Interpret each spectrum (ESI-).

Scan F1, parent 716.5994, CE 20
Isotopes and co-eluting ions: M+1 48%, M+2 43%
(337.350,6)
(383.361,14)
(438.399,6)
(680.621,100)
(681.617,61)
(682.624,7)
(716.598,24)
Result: Likely formula C42H83NO5 ([M+Cl]-, ion C42H83ClNO5-). Class: Sphingolipids. (p = 0.92). Elutes at 5.7 min.
Peak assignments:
  716.598 = C42H83ClNO5- (precursor)
  680.621 = C42H82NO5-
  337.350 = C23H45O-

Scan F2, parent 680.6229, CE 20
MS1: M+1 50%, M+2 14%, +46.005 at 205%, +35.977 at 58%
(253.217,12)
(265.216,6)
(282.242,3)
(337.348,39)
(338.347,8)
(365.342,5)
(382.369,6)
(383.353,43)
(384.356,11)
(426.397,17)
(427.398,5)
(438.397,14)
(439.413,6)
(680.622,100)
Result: Composition C42H82NO5-; not identified further. Class: Sphingolipids. (p = 1.00) Co-elutes with F1, which gives this ion as a fragment: possibly formed in the source. Elutes at 5.7 min.
Peak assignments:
  680.622 = C42H82NO5- (precursor)
  439.413 = C28H55O3-
  438.397 = C27H52NO3-
  426.397 = C26H52NO3-
  383.353 = C24H47O3-
  382.369 = C24H48NO2-
  365.342 = C24H45O2-
  337.348 = C23H45O-
  282.242 = C17H32NO2-
  265.216 = C17H29O2-
  253.217 = C16H29O2-

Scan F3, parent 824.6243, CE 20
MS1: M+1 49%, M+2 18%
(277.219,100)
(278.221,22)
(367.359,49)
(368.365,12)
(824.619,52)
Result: Likely formula C47H88NO8P ([M-H]-, ion C47H87NO8P-). Class: Glycerophospholipids. (p = 1.00). Elutes at 5.8 min.
Peak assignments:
  824.619 = C47H87NO8P- (precursor)
  367.359 = C24H47O2-
  277.219 = C18H29O2-

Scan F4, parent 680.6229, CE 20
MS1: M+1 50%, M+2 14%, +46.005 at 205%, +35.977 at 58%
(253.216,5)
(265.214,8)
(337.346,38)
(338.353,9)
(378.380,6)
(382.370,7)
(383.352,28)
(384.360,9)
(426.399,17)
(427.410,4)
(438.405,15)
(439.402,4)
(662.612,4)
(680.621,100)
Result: Likely formula C42H83NO5 ([M-H]-, ion C42H82NO5-). Class: Sphingolipids. (p = 0.98). Elutes at 5.8 min.
Peak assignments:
  680.621 = C42H82NO5- (precursor)
  662.612 = C42H80NO4-
  426.399 = C26H52NO3-
  383.352 = C24H47O3-
  382.370 = C24H48NO2-
  337.346 = C23H45O-
  253.216 = C16H29O2-

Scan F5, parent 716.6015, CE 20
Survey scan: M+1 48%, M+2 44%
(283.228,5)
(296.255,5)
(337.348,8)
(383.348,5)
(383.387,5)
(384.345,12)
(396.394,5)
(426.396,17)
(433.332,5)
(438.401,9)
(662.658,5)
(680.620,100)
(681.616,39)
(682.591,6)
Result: Likely formula C42H83NO5 ([M+Cl]-, ion C42H83ClNO5-). Class: Sphingolipids. (p = 0.90). Elutes at 5.8 min.
Peak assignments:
  680.620 = C42H82NO5-
  426.396 = C26H52NO3-
  384.345 = C23H46NO3-
  383.387 = C25H51O2-
  383.348 = C25H48Cl-
  337.348 = C23H45O-
  283.228 = C17H31O3-

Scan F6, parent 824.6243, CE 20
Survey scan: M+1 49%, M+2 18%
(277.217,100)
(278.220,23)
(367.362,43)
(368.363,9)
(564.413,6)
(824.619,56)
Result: Likely formula C47H88NO8P ([M-H]-, ion C47H87NO8P-). Class: Glycerophospholipids. (p = 0.99). Elutes at 5.8 min.
Peak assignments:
  824.619 = C47H87NO8P- (precursor)
  564.413 = C33H59NO4P-
  367.362 = C24H47O2-
  277.217 = C18H29O2-

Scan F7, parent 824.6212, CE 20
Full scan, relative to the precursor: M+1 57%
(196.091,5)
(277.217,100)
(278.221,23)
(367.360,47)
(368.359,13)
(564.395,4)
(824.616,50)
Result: Composition C47H87NO8P-; not identified further. Class: Glycerophospholipids. (p = 1.00). Elutes at 5.8 min.
Peak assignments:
  824.616 = C47H87NO8P- (precursor)
  367.360 = C24H47O2-
  277.217 = C18H29O2-

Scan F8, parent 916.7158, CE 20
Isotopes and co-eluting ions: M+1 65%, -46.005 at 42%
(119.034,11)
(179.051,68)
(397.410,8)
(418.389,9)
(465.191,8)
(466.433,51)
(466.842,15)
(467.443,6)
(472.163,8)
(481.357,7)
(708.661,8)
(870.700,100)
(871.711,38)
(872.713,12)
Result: Composition C51H98NO12-; not identified further. (p = 0.92). Elutes at 5.8 min.
Peak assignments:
  870.700 = C50H96NO10-
  708.661 = C48H86NO2-
  467.443 = C30H59O3-
  418.389 = C24H52NO4-
  179.051 = C13H7O-
  119.034 = C4H7O4-

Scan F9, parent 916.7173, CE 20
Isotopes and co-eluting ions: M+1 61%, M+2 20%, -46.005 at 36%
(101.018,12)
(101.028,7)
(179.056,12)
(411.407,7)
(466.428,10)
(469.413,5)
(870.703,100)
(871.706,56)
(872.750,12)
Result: Composition C51H98NO12-; not identified further. Class: Sphingolipids. (p = 1.00). Elutes at 5.8 min.
Peak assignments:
  870.703 = C50H96NO10-
  466.428 = C29H56NO3-
  179.056 = C6H11O6-

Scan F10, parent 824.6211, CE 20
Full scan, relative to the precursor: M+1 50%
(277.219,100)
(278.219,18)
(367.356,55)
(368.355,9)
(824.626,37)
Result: phosphatidylethanolamine; PE 18:3_24:0; C47H88NO8P; [M-H]-. Elutes at 5.8 min.
Peak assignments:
  824.626 = C47H87NO8P- (precursor)
  368.355 = C23H46NO2-
  367.356 = C24H47O2-
  277.219 = C18H29O2-

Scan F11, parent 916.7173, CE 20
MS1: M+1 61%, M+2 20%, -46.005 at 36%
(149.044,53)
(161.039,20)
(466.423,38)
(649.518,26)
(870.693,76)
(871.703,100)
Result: Composition C51H98NO12-; not identified further. Class: Sphingolipids. (p = 1.00). Elutes at 5.8 min.
Peak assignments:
  466.423 = C29H56NO3-

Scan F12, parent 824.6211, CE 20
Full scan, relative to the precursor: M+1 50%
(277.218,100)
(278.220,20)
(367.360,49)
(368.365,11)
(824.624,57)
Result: phosphatidylethanolamine; PE 18:3_24:0; C47H88NO8P; [M-H]-. Elutes at 5.8 min.
Peak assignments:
  824.624 = C47H87NO8P- (precursor)
  367.360 = C24H47O2-
  277.218 = C18H29O2-

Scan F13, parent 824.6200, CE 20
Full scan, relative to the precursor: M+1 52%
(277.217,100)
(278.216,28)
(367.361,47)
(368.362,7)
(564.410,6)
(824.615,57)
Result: Composition C47H87NO8P-; not identified further. Class: Glycerophospholipids. (p = 1.00). Elutes at 5.8 min.
Peak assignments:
  824.615 = C47H87NO8P- (precursor)
  367.361 = C24H47O2-
  277.217 = C18H29O2-

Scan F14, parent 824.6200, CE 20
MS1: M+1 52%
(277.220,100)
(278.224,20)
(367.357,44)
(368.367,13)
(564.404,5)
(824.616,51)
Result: Lipid: PE 18:3_24:0 (C47H88NO8P, [M-H]-). Chain lengths come from the fragments; sn-positions and double-bond positions are open. Elutes at 5.8 min.
Peak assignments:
  824.616 = C47H87NO8P- (precursor)
  564.404 = C29H59NO7P-
  367.357 = C24H47O2-
  277.220 = C18H29O2-

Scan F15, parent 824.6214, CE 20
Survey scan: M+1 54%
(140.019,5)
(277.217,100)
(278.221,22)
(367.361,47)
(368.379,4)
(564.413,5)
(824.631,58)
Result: Level 3: C47H88NO8P | [M-H]- | PE 18:3_24:0 or isomer. Double-bond positions are not determined. Belongs to phosphatidylethanolamine. Elutes at 5.8 min.
Peak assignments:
  367.361 = C24H47O2-
  277.217 = C18H29O2-

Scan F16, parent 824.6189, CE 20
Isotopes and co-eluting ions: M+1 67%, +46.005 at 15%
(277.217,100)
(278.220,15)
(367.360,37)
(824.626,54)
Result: Likely formula C47H88NO8P ([M-H]-, ion C47H87NO8P-). Class: Glycerophospholipids. (p = 0.99). Elutes at 5.8 min.
Peak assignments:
  824.626 = C47H87NO8P- (precursor)
  367.360 = C24H47O2-
  277.217 = C18H29O2-

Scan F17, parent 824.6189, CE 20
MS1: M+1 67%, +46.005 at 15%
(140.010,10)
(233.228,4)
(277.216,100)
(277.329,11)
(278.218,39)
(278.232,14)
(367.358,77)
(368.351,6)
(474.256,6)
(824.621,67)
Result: Head-group and chain ions give phosphatidylethanolamine: PE 18:3_24:0, C47H88NO8P, [M-H]-. Elutes at 5.8 min.
Peak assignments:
  824.621 = C47H87NO8P- (precursor)
  368.351 = C23H46NO2-
  367.358 = C24H47O2-
  278.232 = C14H32NO4-
  277.216 = C18H29O2-
  233.228 = C17H29-
  140.010 = C2H7NO4P-

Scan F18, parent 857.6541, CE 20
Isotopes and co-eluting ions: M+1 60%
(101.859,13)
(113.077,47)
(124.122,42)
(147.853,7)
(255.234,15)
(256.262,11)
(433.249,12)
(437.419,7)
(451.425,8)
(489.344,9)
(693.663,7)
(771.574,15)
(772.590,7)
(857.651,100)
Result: No annotation. Elutes at 5.9 min.

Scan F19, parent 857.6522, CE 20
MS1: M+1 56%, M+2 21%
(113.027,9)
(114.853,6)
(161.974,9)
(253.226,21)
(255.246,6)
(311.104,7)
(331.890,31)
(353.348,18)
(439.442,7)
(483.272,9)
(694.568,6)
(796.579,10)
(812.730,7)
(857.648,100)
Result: No confident match or formula. Elutes at 5.9 min.

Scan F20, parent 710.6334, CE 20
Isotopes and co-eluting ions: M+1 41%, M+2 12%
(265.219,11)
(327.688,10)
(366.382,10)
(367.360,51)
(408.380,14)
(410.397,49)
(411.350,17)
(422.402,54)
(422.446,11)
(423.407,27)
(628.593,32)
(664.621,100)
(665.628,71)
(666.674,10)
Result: Composition C43H84NO6-; not identified further. Class: Sphingolipids. (p = 1.00). Elutes at 5.9 min.
Peak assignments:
  664.621 = C42H82NO4-
  628.593 = C38H78NO5-
  422.402 = C27H52NO2-
  411.350 = C25H47O4-
  410.397 = C26H52NO2-
  367.360 = C24H47O2-
  265.219 = C17H29O2-

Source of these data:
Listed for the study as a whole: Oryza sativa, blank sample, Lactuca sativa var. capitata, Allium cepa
Mass spectrometer: Waters Xevo G2 Q-Tof
Sample: cultivar: Shimasanngo; tissue: leaf, stem; organism: Momordica charantia var. pavel
Study: Food lipidomics for 155 agricultural plant products
